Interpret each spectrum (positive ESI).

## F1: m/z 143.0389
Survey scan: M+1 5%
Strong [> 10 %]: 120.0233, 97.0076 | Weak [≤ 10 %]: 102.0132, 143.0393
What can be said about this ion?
No annotation. RT = 20.9 min Energy setting: 35.

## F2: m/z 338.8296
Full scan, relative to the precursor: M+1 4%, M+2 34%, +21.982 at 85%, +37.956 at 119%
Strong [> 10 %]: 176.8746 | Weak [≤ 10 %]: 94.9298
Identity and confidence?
Unknown. RT = 19.3 min Energy setting: 35.

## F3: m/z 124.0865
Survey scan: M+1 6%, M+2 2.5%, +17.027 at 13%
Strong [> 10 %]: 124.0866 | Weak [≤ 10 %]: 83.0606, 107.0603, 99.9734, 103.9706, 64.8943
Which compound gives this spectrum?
The ion is C6H10N3+. Estimated probability 1.00. RT = 26.8 min Energy setting: 35.
Peaks:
  m/z 83.0606 C4H7N2+
  m/z 107.0603 C6H7N2+
  m/z 124.0866 C6H10N3+ (precursor)

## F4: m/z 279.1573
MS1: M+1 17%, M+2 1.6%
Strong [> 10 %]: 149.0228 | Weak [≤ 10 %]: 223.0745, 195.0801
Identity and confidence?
C16H23O4+; most likely C16H22O4 as [M+H]+. No structure assigned. Class: Benzene and substituted derivatives. Estimated probability 0.70. RT = 26.1 min Energy setting: 35.
Peaks:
  m/z 149.0228 C8H5O3+
Chance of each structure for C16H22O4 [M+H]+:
  Diisobutyl phthalate, CC(C)COC(=O)c1ccccc1C(=O)OCC(C)C 0.29
  Dibutyl phthalate, CCCCOC(=O)c1ccccc1C(=O)OCCCC 0.07
  not listed 0.64

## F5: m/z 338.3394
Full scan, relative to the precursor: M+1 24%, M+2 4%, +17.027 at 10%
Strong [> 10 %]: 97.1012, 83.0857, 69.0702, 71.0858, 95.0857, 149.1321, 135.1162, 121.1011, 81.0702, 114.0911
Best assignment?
Tentative: FA 22:1 amide (C22H43NO, [M+H]+). Compound class: fatty acid amide. RT = 22.9 min Energy setting: 35.
Peaks:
  m/z 69.0702 C5H9+
  m/z 71.0858 C5H11+
  m/z 81.0702 C6H9+
  m/z 83.0857 C6H11+
  m/z 95.0857 C7H11+
  m/z 97.1012 C7H13+
  m/z 114.0911 C6H12NO+
  m/z 121.1011 C9H13+
  m/z 135.1162 C10H15+
  m/z 149.1321 C11H17+

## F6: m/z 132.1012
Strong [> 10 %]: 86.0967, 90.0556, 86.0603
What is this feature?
C6H14NO2+; most likely C6H13NO2 as [M+H]+. No structure assigned. Class: Carboxylic acids and derivatives. Estimated probability 0.97. RT = 18.2 min Energy setting: 35.
Peaks:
  m/z 86.0603 C4H8NO+
  m/z 86.0967 C5H12N+
  m/z 90.0556 C3H8NO2+
Chance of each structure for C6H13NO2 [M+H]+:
  Leucine, CC(C)CC(N)C(=O)O 0.27
  Isoleucine, CCC(C)C(N)C(=O)O 0.06
  not listed 0.67

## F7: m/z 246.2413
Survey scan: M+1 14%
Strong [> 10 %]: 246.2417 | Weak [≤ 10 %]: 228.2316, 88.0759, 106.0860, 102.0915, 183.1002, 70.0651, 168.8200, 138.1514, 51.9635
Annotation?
The ion is C14H32NO2+. Estimated probability 1.00. RT = 23.3 min Energy setting: 35.
Peaks:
  m/z 228.2316 C14H30NO+
  m/z 246.2417 C14H32NO2+ (precursor)

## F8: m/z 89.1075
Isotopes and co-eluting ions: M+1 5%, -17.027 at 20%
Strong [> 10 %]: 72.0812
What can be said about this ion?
The ion is C4H13N2+. Class: Organonitrogen compounds. Estimated probability 0.99. RT = 14.1 min Energy setting: 35.
Peaks:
  m/z 72.0812 C4H10N+
Chance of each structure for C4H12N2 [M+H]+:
  Putrescine, NCCCCN 0.07
  1,1-Dimethylethylenediamine, CN(C)CCN 0.05
  N-Ethylethylenediamine, CCNCCN 0.04
  N'-methylpropane-1,3-diamine, CNCCCN 0.04
  not listed 0.80

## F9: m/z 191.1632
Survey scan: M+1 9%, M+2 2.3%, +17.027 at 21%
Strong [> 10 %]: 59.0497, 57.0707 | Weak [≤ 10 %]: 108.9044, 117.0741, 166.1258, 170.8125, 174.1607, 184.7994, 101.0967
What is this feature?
C10H23O3+; most likely C10H22O3 as [M+H]+. No structure assigned. Class: Organooxygen compounds. Estimated probability 0.96. RT = 25.1 min Energy setting: 35.
Peaks:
  m/z 57.0707 C4H9+
  m/z 59.0497 C3H7O+
  m/z 101.0967 C6H13O+
Chance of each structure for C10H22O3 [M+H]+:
  1-(1-butoxypropan-2-yloxy)propan-2-ol, CCCCOCC(C)OCC(C)O 0.19
  2-(2-butoxypropoxy)propan-1-ol, CCCCOC(C)COC(C)CO 0.03
  not listed 0.78

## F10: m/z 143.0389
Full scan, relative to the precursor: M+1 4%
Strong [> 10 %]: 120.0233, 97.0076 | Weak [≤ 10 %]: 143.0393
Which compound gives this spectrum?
No annotation. RT = 17.3 min Energy setting: 35.

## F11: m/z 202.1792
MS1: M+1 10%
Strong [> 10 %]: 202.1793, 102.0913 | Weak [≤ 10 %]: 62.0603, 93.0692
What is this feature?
The ion is C11H24NO2+. Estimated probability 0.98. RT = 15.5 min Energy setting: 35.
Peaks:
  m/z 62.0603 C2H8NO+
  m/z 93.0692 C7H9+
  m/z 102.0913 C5H12NO+
  m/z 202.1793 C11H24NO2+ (precursor)
Chance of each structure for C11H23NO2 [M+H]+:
  4-Hydroxy-1-(2-hydroxyethyl)-2,2,6,6-tetramethylpiperidine, CC1(C)CC(O)CC(C)(C)N1CCO 0.26
  not listed 0.74

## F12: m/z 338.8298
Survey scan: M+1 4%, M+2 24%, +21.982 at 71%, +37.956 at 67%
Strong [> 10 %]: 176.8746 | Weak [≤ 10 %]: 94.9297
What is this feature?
Unknown. RT = 18.9 min Energy setting: 35.

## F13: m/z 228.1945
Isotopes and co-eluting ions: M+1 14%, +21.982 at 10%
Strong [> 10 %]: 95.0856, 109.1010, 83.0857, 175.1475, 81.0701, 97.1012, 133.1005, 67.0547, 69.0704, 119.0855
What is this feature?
The ion is C13H26NO2+. Class: Fatty Acyls. Estimated probability 1.00. RT = 22.8 min Energy setting: 35.
Peaks:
  m/z 67.0547 C5H7+
  m/z 69.0704 C5H9+
  m/z 81.0701 C6H9+
  m/z 83.0857 C6H11+
  m/z 95.0856 C7H11+
  m/z 97.1012 C7H13+
  m/z 109.1010 C8H13+
  m/z 119.0855 C9H11+
  m/z 133.1005 C10H13+
  m/z 175.1475 C13H19+

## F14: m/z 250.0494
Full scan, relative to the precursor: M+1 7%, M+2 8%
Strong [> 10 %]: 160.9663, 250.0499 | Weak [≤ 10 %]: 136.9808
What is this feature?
The ion is C7H17KNO4S+. This ion alone may not settle the call. Estimated probability 0.98. RT = 19.4 min Energy setting: 35.
Peaks:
  m/z 160.9663 C3H6KO3S+
  m/z 250.0499 C7H17KNO4S+ (precursor)

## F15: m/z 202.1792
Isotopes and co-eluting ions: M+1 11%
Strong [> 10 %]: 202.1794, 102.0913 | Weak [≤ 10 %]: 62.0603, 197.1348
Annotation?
The ion is C11H24NO2+. Estimated probability 0.98. RT = 16.3 min Energy setting: 35.
Peaks:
  m/z 62.0603 C2H8NO+
  m/z 102.0913 C5H12NO+
  m/z 202.1794 C11H24NO2+ (precursor)
Chance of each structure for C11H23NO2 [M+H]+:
  4-Hydroxy-1-(2-hydroxyethyl)-2,2,6,6-tetramethylpiperidine, CC1(C)CC(O)CC(C)(C)N1CCO 0.35
  not listed 0.65

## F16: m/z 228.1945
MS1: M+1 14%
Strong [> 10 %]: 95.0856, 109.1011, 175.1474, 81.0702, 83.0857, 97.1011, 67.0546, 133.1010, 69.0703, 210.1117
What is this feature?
The ion is C13H26NO2+. Estimated probability 1.00. RT = 23.3 min Energy setting: 35.
Peaks:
  m/z 67.0546 C5H7+
  m/z 69.0703 C5H9+
  m/z 81.0702 C6H9+
  m/z 83.0857 C6H11+
  m/z 95.0856 C7H11+
  m/z 97.1011 C7H13+
  m/z 109.1011 C8H13+
  m/z 133.1010 C10H13+
  m/z 175.1474 C13H19+

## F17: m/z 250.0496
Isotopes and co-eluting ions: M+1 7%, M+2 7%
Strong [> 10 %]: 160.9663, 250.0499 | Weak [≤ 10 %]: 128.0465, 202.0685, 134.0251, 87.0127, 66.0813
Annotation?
The ion is C7H17KNO4S+. This ion alone may not settle the call. Estimated probability 0.97. RT = 19.8 min Energy setting: 35.
Peaks:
  m/z 128.0465 C4H11KNO+
  m/z 160.9663 C3H6KO3S+
  m/z 250.0499 C7H17KNO4S+ (precursor)

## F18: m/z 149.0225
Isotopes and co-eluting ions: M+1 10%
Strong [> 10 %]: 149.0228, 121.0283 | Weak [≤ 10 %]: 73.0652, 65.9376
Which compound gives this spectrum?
The ion is C8H5O3+. Estimated probability 0.93. RT = 18.9 min Energy setting: 35.
Peaks:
  m/z 121.0283 C7H5O2+
  m/z 149.0228 C8H5O3+ (precursor)

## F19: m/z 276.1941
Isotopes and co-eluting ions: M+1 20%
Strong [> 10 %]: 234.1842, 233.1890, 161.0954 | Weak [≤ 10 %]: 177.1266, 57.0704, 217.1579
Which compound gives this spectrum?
The ion is C17H26NO2+. Estimated probability 0.93. RT = 22.8 min Energy setting: 35.
Peaks:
  m/z 57.0704 C4H9+
  m/z 161.0954 C11H13O+
  m/z 177.1266 C12H17O+
  m/z 233.1890 C16H25O+
  m/z 234.1842 C15H24NO+

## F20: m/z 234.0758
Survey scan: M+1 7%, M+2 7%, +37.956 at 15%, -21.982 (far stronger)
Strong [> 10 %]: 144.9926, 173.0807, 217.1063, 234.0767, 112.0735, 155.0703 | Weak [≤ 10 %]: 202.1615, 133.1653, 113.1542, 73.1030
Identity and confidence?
The ion is C7H17NNaO4S+. This ion alone may not settle the call. Estimated probability 0.98. RT = 19.8 min Energy setting: 35.
Peaks:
  m/z 112.0735 C4H11NNaO+
  m/z 144.9926 C3H6NaO3S+
  m/z 234.0767 C7H17NNaO4S+ (precursor)

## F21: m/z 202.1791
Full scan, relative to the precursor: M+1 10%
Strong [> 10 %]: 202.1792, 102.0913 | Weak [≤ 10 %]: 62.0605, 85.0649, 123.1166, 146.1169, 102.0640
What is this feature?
Level 2: 4-Hydroxy-1-(2-hydroxyethyl)-2,2,6,6-tetramethylpiperidine | C11H23NO2 | [M+H]+ | C(CO)N1C(C)(C)CC(O)CC1(C)C. RT = 22.9 min Energy setting: 35.
Peaks:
  m/z 62.0605 C2H8NO+
  m/z 85.0649 C5H9O+
  m/z 102.0913 C5H12NO+
  m/z 123.1166 C9H15+
  m/z 146.1169 C7H16NO2+
  m/z 202.1792 C11H24NO2+ (precursor)

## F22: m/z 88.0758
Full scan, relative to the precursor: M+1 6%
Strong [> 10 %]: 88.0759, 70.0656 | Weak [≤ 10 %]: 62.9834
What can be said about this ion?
The ion is C4H10NO+. Estimated probability 1.00. RT = 26.0 min Energy setting: 35.
Peaks:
  m/z 70.0656 C4H8N+
  m/z 88.0759 C4H10NO+ (precursor)
Chance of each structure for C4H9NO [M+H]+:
  2-(1-Aziridinyl)ethanol, OCCN1CC1 0.10
  (1-methylaziridin-2-yl)methanol, CN1CC1CO 0.05
  2-aminobut-3-en-2-ol, C=CC(C)(N)O 0.05
  3-aminobut-3-en-2-ol, C=C(N)C(C)O 0.04
  2-(methylamino)prop-2-en-1-ol, C=C(CO)NC 0.04
  not listed 0.72

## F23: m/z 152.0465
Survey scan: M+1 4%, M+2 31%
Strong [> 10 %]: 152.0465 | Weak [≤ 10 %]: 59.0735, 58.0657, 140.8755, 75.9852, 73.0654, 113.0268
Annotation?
The ion is C6H11KNO+. This ion alone may not settle the call. Estimated probability 0.90. RT = 26.2 min Energy setting: 35.
Peaks:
  m/z 58.0657 C3H8N+
  m/z 73.0654 C4H9O+
  m/z 152.0465 C6H11KNO+ (precursor)

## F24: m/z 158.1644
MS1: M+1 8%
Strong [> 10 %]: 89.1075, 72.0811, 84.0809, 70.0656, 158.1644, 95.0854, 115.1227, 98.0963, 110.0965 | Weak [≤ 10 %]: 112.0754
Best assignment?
C8H20N3+; most likely C8H19N3 as [M+H]+. No structure assigned. Class: Organonitrogen compounds. Estimated probability 0.96. RT = 17.8 min Energy setting: 35.
Peaks:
  m/z 70.0656 C4H8N+
  m/z 72.0811 C4H10N+
  m/z 84.0809 C5H10N+
  m/z 89.1075 C4H13N2+
  m/z 98.0963 C6H12N+
  m/z 115.1227 C6H15N2+
  m/z 158.1644 C8H20N3+ (precursor)
Chance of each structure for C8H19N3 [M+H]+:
  NCC=CCNCCCCN (in silico) 0.15
  CNCCCNCC=CCN (in silico) 0.03
  not listed 0.82

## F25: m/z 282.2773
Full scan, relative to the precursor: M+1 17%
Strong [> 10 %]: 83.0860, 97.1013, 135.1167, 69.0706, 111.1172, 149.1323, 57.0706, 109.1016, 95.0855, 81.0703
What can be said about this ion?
The ion is C18H36NO+. Estimated probability 1.00. RT = 23.8 min Energy setting: 35.
Peaks:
  m/z 57.0706 C4H9+
  m/z 69.0706 C5H9+
  m/z 81.0703 C6H9+
  m/z 83.0860 C6H11+
  m/z 95.0855 C7H11+
  m/z 97.1013 C7H13+
  m/z 109.1016 C8H13+
  m/z 111.1172 C8H15+
  m/z 135.1167 C10H15+
  m/z 149.1323 C11H17+

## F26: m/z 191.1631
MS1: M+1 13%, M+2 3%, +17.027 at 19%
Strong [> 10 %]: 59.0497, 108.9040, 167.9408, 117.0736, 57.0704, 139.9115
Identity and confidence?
C10H23O3+; most likely C10H22O3 as [M+H]+. No structure assigned. Class: Organooxygen compounds. Estimated probability 0.98. RT = 25.5 min Energy setting: 35.
Peaks:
  m/z 57.0704 C4H9+
  m/z 59.0497 C3H7O+
Chance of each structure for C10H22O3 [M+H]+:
  1-(1-butoxypropan-2-yloxy)propan-2-ol, CCCCOCC(C)OCC(C)O 0.19
  2-(2-butoxypropoxy)propan-1-ol, CCCCOC(C)COC(C)CO 0.03
  not listed 0.78

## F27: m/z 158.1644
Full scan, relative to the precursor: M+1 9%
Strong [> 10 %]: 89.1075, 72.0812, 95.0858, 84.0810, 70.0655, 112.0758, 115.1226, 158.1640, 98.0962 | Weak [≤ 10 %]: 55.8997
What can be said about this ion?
C8H20N3+; most likely C8H19N3 as [M+H]+. No structure assigned. Class: Organonitrogen compounds. Estimated probability 0.90. RT = 17.4 min Energy setting: 35.
Peaks:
  m/z 70.0655 C4H8N+
  m/z 72.0812 C4H10N+
  m/z 84.0810 C5H10N+
  m/z 89.1075 C4H13N2+
  m/z 98.0962 C6H12N+
  m/z 115.1226 C6H15N2+
  m/z 158.1640 C8H20N3+ (precursor)
Chance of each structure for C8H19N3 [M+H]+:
  NCC=CCNCCCCN (in silico) 0.20
  not listed 0.80

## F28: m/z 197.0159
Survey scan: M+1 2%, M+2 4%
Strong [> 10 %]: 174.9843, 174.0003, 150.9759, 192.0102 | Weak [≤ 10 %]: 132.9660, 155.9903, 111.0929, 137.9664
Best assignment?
Unassigned. RT = 22.0 min Energy setting: 35.

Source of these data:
Sample origin: Mus musculus
Instrument: Thermo Q Exactive Orbitrap
Treatment: 13C-glucose infusion of dam for 3 hours
Time: embryonic day 18
Genotype: wild type dam
Material: fetal brain
Health: normal pregnancy (euglycemic)
Project: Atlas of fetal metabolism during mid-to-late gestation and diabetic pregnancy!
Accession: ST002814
